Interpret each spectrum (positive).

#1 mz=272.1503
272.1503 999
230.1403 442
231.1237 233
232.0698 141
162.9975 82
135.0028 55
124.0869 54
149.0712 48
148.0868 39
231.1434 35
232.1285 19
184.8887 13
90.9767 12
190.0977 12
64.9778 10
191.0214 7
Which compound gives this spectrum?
The ion is C14H18N5O+. Another ion of the same compound would help confirm this. RT 7.5 min.
Assigned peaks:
m/z 272.1503 C14H18N5O+ (precursor)
m/z 231.1237 C12H15N4O+ (loss of C2H3N)
m/z 230.1403 C12H16N5+ (loss of C2H2O)
m/z 149.0712 C8H9N2O+
m/z 148.0868 C8H10N3+
m/z 124.0869 C6H10N3+

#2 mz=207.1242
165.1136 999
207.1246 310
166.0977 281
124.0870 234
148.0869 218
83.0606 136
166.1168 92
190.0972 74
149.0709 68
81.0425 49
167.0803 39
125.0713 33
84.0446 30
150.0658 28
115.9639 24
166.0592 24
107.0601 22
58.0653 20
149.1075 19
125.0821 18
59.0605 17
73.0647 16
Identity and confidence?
Likely formula C10H14N4O ([M+H]+, ion C10H15N4O+). RT 7.6 min.
Assigned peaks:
m/z 207.1246 C10H15N4O+ (precursor)
m/z 190.0972 C10H12N3O+ (loss of NH3)
m/z 166.0977 C8H12N3O+ (loss of C2H3N)
m/z 165.1136 C8H13N4+ (loss of C2H2O)
m/z 149.0709 C8H9N2O+ (loss of C2H6N2)
m/z 148.0869 C8H10N3+ (loss of C2H5NO)
m/z 124.0870 C6H10N3+ (loss of C4H5NO)
m/z 83.0606 C4H7N2+

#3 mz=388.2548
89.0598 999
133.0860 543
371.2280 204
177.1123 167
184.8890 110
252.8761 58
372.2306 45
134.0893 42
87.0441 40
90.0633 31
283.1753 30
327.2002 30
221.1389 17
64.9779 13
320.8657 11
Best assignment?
Best structure, with high confidence: Octaethylene glycol, OCCOCCOCCOCCOCCOCCOCCOCCO (C16H34O9, [M+NH4]+). Likely class: Organooxygen compounds. RT 7.6 min.
Assigned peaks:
m/z 371.2280 C16H35O9+ (loss of NH3)
m/z 177.1123 C8H17O4+ (piece *CCOCCOCCOCCO)
m/z 133.0860 C6H13O3+ (piece *CCOCCOCCO)
m/z 89.0598 C4H9O2+ (piece *CCOCCO)
Structure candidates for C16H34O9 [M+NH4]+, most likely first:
Octaethylene glycol, OCCOCCOCCOCCOCCOCCOCCOCCO, p=0.91
other, p=0.09

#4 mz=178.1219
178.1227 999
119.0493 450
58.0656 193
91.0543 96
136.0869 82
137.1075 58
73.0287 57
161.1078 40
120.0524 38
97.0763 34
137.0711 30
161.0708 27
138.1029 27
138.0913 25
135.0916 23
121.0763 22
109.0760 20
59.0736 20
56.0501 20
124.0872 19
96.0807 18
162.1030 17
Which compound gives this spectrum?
The ion is C11H16NO+. RT 7.6 min.
Assigned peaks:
m/z 178.1227 C11H16NO+ (precursor)
m/z 138.0913 C8H12NO+ (loss of C3H4)
m/z 119.0493 C8H7O+ (loss of C3H9N)
m/z 91.0543 C7H7+ (loss of C4H9NO)
m/z 58.0656 C3H8N+
m/z 56.0501 C3H6N+
Structure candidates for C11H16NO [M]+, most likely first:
(2-formylphenyl)methyl-trimethylazanium, C[N+](C)(C)Cc1ccccc1C=O, p=0.08
(3-formylphenyl)methyl-trimethylazanium, C[N+](C)(C)Cc1cccc(C=O)c1, p=0.05
other, p=0.87

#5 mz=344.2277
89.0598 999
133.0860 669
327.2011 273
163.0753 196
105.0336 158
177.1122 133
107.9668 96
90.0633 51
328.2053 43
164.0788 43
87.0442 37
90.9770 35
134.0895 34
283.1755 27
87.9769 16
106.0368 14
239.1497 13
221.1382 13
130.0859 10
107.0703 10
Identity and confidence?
Best structure, with high confidence: heptaethylene glycol, OCCOCCOCCOCCOCCOCCOCCO (C14H30O8, [M+NH4]+). Likely class: Organooxygen compounds. RT 7.6 min.
Assigned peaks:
m/z 327.2011 C14H31O8+ (loss of NH3)
m/z 177.1122 C8H17O4+ (piece *CCOCCOCCOCCO)
m/z 163.0753 C10H11O2+
m/z 133.0860 C6H13O3+ (piece *CCOCCOCCO)
m/z 105.0336 C7H5O+
m/z 89.0598 C4H9O2+ (piece *CCOCCO)
Structure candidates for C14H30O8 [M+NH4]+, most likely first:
heptaethylene glycol, OCCOCCOCCOCCOCCOCCOCCO, p=0.94
other, p=0.06

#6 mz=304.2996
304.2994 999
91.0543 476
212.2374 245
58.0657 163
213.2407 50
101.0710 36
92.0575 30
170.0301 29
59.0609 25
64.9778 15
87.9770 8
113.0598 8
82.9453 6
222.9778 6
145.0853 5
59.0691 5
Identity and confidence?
Benzododecinium, CCCCCCCCCCCC[N+](C)(C)Cc1ccccc1 or a close isomer (C21H38N, [M]+). Likely class: Benzene and substituted derivatives. RT 7.7 min.
Assigned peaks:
m/z 304.2994 C21H38N+ (precursor)
m/z 212.2374 C14H30N+ (loss of C7H8)
m/z 91.0543 C7H7+
m/z 58.0657 C3H8N+
Structure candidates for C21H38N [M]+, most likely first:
Benzododecinium, CCCCCCCCCCCC[N+](C)(C)Cc1ccccc1, p=0.96
other, p=0.04

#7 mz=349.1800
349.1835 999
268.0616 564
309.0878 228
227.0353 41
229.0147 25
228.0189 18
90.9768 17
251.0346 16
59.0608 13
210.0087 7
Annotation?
Unassigned. RT 7.7 min.

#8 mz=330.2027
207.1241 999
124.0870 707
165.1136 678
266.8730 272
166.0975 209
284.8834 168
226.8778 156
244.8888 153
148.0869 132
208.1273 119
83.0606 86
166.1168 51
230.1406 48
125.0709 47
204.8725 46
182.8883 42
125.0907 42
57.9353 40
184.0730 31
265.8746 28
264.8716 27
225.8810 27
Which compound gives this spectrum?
No annotation. RT 7.7 min.

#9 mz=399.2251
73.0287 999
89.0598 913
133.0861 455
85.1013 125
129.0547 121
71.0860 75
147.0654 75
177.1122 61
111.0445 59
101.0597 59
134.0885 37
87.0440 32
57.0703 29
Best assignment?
Likely formula C17H34O10 ([M+H]+, ion C17H35O10+). RT 7.9 min.
Assigned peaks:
m/z 177.1122 C8H17O4+
m/z 147.0654 C6H11O4+
m/z 133.0861 C6H13O3+
m/z 129.0547 C6H9O3+
m/z 111.0445 C6H7O2+
m/z 101.0597 C5H9O2+
m/z 89.0598 C4H9O2+
m/z 85.1013 C6H13+
m/z 73.0287 C3H5O2+
m/z 71.0860 C5H11+
Structure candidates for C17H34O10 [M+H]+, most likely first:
O=COCCOCCOCCOCCOCCOCCOCCOCCO (in silico), p=0.17
O=C(O)CCOCCOCCOCCOCCOCCOCCOCCO, p=0.15
other, p=0.68

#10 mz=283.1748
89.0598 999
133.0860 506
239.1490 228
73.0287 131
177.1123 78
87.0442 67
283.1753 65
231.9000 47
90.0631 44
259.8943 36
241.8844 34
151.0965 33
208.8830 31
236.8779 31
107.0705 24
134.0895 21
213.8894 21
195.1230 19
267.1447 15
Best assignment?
[M+H]+, C12H26O7, C(COCCOCCOCCO)OCCOCCO, Hexaethylene glycol [level 2]. Belongs to Organic oxygen compounds > Organooxygen compounds. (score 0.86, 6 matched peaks). RT 7.9 min.
Assigned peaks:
m/z 283.1753 C12H27O7+ (precursor)
m/z 239.1490 C10H23O6+ (loss of C2H4O)
m/z 195.1230 C8H19O5+ (piece *OCCOCCOCCOCCO)
m/z 177.1123 C8H17O4+ (piece *CCOCCOCCOCCO)
m/z 151.0965 C6H15O4+ (piece *OCCOCCOCCO)
m/z 133.0860 C6H13O3+ (piece *CCOCCOCCO)
m/z 89.0598 C4H9O2+ (piece *CCOCCO)
m/z 87.0442 C4H7O2+

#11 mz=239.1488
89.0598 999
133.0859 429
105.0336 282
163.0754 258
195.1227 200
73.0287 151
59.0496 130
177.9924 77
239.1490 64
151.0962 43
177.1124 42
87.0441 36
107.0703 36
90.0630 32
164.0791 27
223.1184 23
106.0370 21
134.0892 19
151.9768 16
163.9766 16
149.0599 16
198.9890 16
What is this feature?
The ion is C10H23O6+. Likely class: Organooxygen compounds. Possibly formed in the source. RT 8.0 min.
Assigned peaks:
m/z 239.1490 C10H23O6+ (precursor)
m/z 195.1227 C8H19O5+ (loss of C2H4O)
m/z 177.1124 C8H17O4+ (loss of C2H6O2)
m/z 151.0962 C6H15O4+ (loss of C4H8O2)
m/z 133.0859 C6H13O3+
m/z 105.0336 C7H5O+
m/z 89.0598 C4H9O2+
m/z 73.0287 C3H5O2+
m/z 59.0496 C3H7O+

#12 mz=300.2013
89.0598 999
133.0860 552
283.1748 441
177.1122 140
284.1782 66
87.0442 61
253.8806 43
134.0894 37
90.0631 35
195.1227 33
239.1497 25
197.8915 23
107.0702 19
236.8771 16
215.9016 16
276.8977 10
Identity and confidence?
Best structure, with high confidence: Hexaethylene glycol, OCCOCCOCCOCCOCCOCCO (C12H26O7, [M+NH4]+). Likely class: Organooxygen compounds. RT 8.0 min.
Assigned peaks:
m/z 283.1748 C12H27O7+ (loss of NH3)
m/z 133.0860 C6H13O3+ (piece *CCOCCOCCO)
m/z 89.0598 C4H9O2+ (piece *CCOCCO)
m/z 87.0442 C4H7O2+
Structure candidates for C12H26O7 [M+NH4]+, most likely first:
Hexaethylene glycol, OCCOCCOCCOCCOCCOCCO, p=0.94
other, p=0.06

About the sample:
Organism: Homo sapiens
MS platform: Q Exactive
Material: feces
Extract: ethanol-water (9:1)
Method: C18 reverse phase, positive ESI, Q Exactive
Time: day 5
Accession: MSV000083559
